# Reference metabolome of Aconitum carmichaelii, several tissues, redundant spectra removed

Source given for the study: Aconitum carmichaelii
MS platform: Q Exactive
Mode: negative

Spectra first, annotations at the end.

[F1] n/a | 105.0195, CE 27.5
59.0138 (27, C2H3O2- (CH2O2 lost)), 72.9932 (55, C2HO3- (CH4O lost)), 75.0088 (58, C2H3O3- (CH2O lost)), 103.0039 (1), 105.0194 (100, C3H5O4- precursor)
[F2] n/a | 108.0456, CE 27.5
81.0347 (1, C5H5O- (HCN lost)), 90.0348 (1, C6H4N- (H2O lost)), 91.0192 (1), 108.0457 (100, C6H6NO- precursor)
[F3] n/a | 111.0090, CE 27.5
55.0188 (4, C3H3O- (C2O2 lost)), 67.0190 (66, C4H3O- (CO2 lost)), 68.0143 (3), 68.0225 (2), 83.0139 (7, C4H3O2- (CO lost)), 85.0042 (2), 111.0089 (100, C5H3O3- precursor)
[F4] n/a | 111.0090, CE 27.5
55.0188 (3), 67.0190 (100, C4H3O- (CO2 lost)), 68.0223 (3), 78.9592 (2), 83.0140 (8, C4H3O2- (CO lost)), 111.0089 (100, C5H3O3- precursor)
[F5] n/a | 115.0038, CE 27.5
71.0138 (100, C3H3O2- (CO2 lost)), 115.0037 (4, C4H3O4- precursor)
[F6] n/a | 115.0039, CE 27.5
59.0139 (9, C2H3O2- (C2O2 lost)), 71.0139 (100, C3H3O2- (CO2 lost)), 71.0502 (2), 87.0088 (8, C3H3O3- (CO lost)), 115.0037 (9, C4H3O4- precursor)
[F7] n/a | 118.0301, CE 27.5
69.0729 (1), 90.0350 (11, C6H4N- (CO lost)), 91.0383 (1), 100.9261 (2), 118.0301 (100, C7H4NO- precursor)
[F8] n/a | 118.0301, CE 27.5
90.0350 (11, C6H4N- (CO lost)), 100.9261 (2), 118.0301 (100, C7H4NO- precursor)
[F9] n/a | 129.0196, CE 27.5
85.0296 (100, C4H5O2- (CO2 lost)), 86.0331 (4), 129.0194 (3, C5H5O4- precursor)
[F10] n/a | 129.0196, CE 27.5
67.0189 (3), 69.9629 (5), 85.0296 (100, C4H5O2- (CO2 lost)), 86.0330 (5), 129.0198 (4, C5H5O4- precursor)
[F11] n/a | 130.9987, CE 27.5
59.0138 (100, C2H3O2- (C2O3 lost)), 60.0171 (2), 72.9932 (3)
[F12] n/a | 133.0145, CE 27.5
59.0138 (3), 71.0139 (100, C3H3O2- (CH2O3 lost)), 72.0172 (2), 72.9931 (19, C2HO3- (C2H4O2 lost)), 87.0088 (6, C3H3O3- (CH2O2 lost)), 87.0452 (6), 89.0245 (14, C3H5O3- (CO2 lost)), 115.0038 (95, C4H3O4- (H2O lost)), 116.0071 (5), 133.0144 (19, C4H5O5- precursor)
[F13] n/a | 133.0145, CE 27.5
71.0139 (92, C3H3O2- (CH2O3 lost)), 72.0173 (3), 72.9932 (18, C2HO3- (C2H4O2 lost)), 87.0089 (4), 89.0245 (9, C3H5O3- (CO2 lost)), 115.0039 (100, C4H3O4- (H2O lost)), 116.0071 (4), 133.0144 (19, C4H5O5- precursor)
[F14] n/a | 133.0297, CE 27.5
65.0032 (2), 69.1015 (12), 71.0139 (18), 72.9932 (4), 77.0397 (22, C6H5- (C2O2 lost)), 87.0087 (2), 87.0452 (2), 89.0244 (2), 89.0397 (6, C7H5- (CO2 lost)), 95.0503 (33), 100.0493 (1), 104.0274 (3), 105.0347 (62, C7H5O- (CO lost)), 106.0379 (3), 107.0363 (2), 115.0041 (12), 123.0453 (6), 133.0297 (100, C8H5O2- precursor)
[F15] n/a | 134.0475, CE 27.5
65.0146 (1), 92.0255 (10, C4H2N3- (CH2N2 lost)), 107.0364 (36, C4H3N4- (HCN lost)), 108.0399 (1), 134.0474 (100, C5H4N5- precursor)
[F16] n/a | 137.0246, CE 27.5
65.0397 (1, C5H5- (C2O3 lost)), 81.0346 (4, C5H5O- (C2O2 lost)), 91.0190 (1), 93.0347 (9, C6H5O- (CO2 lost)), 94.0380 (1), 108.0218 (8, C6H4O2-•), 109.0299 (5, C6H5O2- (CO lost)), 119.0142 (2), 137.0246 (100, C7H5O3- precursor)
[F17] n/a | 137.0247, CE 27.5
65.0396 (1, C5H5- (C2O3 lost)), 81.0346 (4, C5H5O- (C2O2 lost)), 91.0192 (1), 92.0270 (1), 93.0347 (14, C6H5O- (CO2 lost)), 94.0379 (1), 108.0219 (7, C6H4O2-•), 109.0297 (5, C6H5O2- (CO lost)), 119.0139 (1), 137.0246 (100, C7H5O3- precursor)
[F18] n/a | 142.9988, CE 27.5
53.0032 (29, C3HO- (C2H2O4 lost)), 56.9981 (3, C2HO2- (C3H2O3 lost)), 59.0139 (6, C2H3O2- (C3O3 lost)), 68.9983 (5, C3HO2- (C2H2O3 lost)), 71.0139 (53, C3H3O2- (C2O3 lost)), 80.9983 (7, C4HO2- (CH2O3 lost)), 87.0089 (12, C3H3O3- (C2O2 lost)), 96.9932 (30, C4HO3- (CH2O2 lost)), 110.0362 (2), 112.9882 (41, C4HO4- (CH2O lost)), 113.9921 (3), 115.0040 (6, C4H3O4- (CO lost)), 124.9882 (66), 125.9916 (3), 140.9830 (11), 142.9989 (100, C5H3O5- precursor)

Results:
F1 (105.0195): Composition C3H5O4-; not identified further.
F2 (108.0456): [M-H]- of C6H7NO: 2-aminophenol, Nc1ccccc1O. Confidence 0.92.
Structure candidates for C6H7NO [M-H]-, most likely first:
- 2-aminophenol, Nc1ccccc1O 0.92
- something else 0.08
F3 (111.0090): Likely formula C5H4O3 ([M-H]-, ion C5H3O3-).
Structure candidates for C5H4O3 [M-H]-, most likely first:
- O=C1C=CC(=CO)O1 (in silico) 0.14
- 3-hydroxy-2H-pyran-2-one, O=c1occcc1O 0.08
- Citraconic anhydride, CC1=CC(=O)OC1=O 0.05
- something else 0.73
F4 (111.0090): Likely formula C5H4O3 ([M-H]-, ion C5H3O3-).
Structure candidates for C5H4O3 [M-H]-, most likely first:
- O=C1C=CC(=CO)O1 (in silico) 0.14
- 3-hydroxy-2H-pyran-2-one, O=c1occcc1O 0.08
- Citraconic anhydride, CC1=CC(=O)OC1=O 0.05
- something else 0.73
F5 (115.0038): Likely formula C4H4O4 ([M-H]-, ion C4H3O4-).
Structure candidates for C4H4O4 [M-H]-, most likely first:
- Fumaric acid, O=C(O)C=CC(=O)O 0.22
- 3-hydroxy-4-oxobut-2-enoic acid, O=CC(O)=CC(=O)O 0.05
- something else 0.73
F6 (115.0039): Likely formula C4H4O4 ([M-H]-, ion C4H3O4-).
Structure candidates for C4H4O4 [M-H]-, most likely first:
- Fumaric acid, O=C(O)C=CC(=O)O 0.31
- 3-hydroxy-4-oxobut-2-enoic acid, O=CC(O)=CC(=O)O 0.11
- something else 0.58
F7 (118.0301): Likely formula C7H5NO ([M-H]-, ion C7H4NO-). Confidence 0.97.
Structure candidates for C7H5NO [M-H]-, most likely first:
- 4-Hydroxybenzonitrile, N#Cc1ccc(O)cc1 0.15
- 3-Cyanophenol, N#Cc1cccc(O)c1 0.05
- something else 0.80
F8 (118.0301): Likely formula C7H5NO ([M-H]-, ion C7H4NO-).
Structure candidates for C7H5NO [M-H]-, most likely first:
- 4-Hydroxybenzonitrile, N#Cc1ccc(O)cc1 0.15
- 3-Cyanophenol, N#Cc1cccc(O)c1 0.05
- something else 0.80
F9 (129.0196): Likely formula C5H6O4 ([M-H]-, ion C5H5O4-).
Structure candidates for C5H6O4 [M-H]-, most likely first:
- Citraconic acid, CC(=CC(=O)O)C(=O)O 0.37
- Itaconic acid, C=C(CC(=O)O)C(=O)O 0.05
- something else 0.58
F10 (129.0196): Likely formula C5H6O4 ([M-H]-, ion C5H5O4-). Confidence 0.99.
Structure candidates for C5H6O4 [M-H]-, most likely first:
- Itaconic acid, C=C(CC(=O)O)C(=O)O 0.39
- O=C1CCC(C(=O)O)O1 0.07
- 3-hydroxy-4-oxopent-2-enoic acid, CC(=O)C(O)=CC(=O)O 0.07
- something else 0.47
F11 (130.9987): Likely formula C4H4O5 ([M-H]-, ion C4H3O5-). Confidence 0.94.
F12 (133.0145): Composition C4H5O5-; not identified further. Confidence 1.00.
F13 (133.0145): Composition C4H5O5-; not identified further. Confidence 1.00.
F14 (133.0297): Likely formula C8H6O2 ([M-H]-, ion C8H5O2-).
Structure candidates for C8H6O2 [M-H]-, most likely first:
- 2-hydroxybicyclo[4.2.0]octa-1(6),2,4-trien-7-one, O=C1Cc2c(O)cccc21 0.08
- Benzofuran-5-ol, Oc1ccc2occc2c1 0.03
- something else 0.89
F15 (134.0475): [M-H]- of C5H5N5: Adenine, Nc1nc[nH]c2ncnc1-2. Confidence 0.95.
Structure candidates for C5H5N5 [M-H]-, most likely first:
- Adenine, Nc1nc[nH]c2ncnc1-2 0.95
- something else 0.05
F16 (137.0246): Composition C7H5O3-; not identified further. Confidence 1.00.
F17 (137.0247): Composition C7H5O3-; not identified further.
F18 (142.9988): Level 4: C5H3O5-.
